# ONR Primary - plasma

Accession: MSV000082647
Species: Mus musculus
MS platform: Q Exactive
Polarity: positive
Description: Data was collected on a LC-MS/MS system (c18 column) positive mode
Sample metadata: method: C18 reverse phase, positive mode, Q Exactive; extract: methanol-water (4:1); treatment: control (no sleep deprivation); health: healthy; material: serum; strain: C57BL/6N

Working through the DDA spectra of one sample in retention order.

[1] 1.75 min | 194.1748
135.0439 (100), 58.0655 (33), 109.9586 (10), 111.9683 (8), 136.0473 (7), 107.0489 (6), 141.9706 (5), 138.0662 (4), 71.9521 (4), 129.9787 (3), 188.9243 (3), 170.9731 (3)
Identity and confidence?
No annotation.

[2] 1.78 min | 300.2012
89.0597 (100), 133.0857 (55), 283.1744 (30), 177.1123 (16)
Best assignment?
Best structure, with high confidence: Hexaethylene glycol, OCCOCCOCCOCCOCCOCCO (C12H26O7, [M+NH4]+). Confidence 0.94.
Chance of each structure for C12H26O7 [M+NH4]+: Hexaethylene glycol, OCCOCCOCCOCCOCCOCCO 0.94; not listed 0.06
Assigned peaks: 283.1744 C12H27O7+ (NH3 lost); 133.0857 C6H13O3+ from *CCOCCOCCO; 89.0597 C4H9O2+ from *CCOCCO

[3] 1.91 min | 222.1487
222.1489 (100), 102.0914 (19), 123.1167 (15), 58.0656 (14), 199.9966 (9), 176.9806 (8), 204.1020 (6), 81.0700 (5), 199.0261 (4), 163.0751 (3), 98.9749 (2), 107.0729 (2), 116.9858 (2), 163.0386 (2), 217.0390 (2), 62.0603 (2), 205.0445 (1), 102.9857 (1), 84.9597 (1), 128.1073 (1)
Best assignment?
Ion formula C13H20NO2+; adduct and structure open. Confidence 0.94.
Assigned peaks: 222.1489 C13H20NO2+ precursor; 163.0751 C10H11O2+ (C3H9N lost); 128.1073 C7H14NO+ (C6H6O lost); 123.1167 C9H15+ (C4H5NO2 lost); 107.0729 C7H9N+•; 102.0914 C5H12NO+ (C8H8O lost); 81.0700 C6H9+ (C7H11NO2 lost); 62.0603 C2H8NO+ (C11H12O lost); 58.0656 C3H8N+ (C10H12O2 lost)
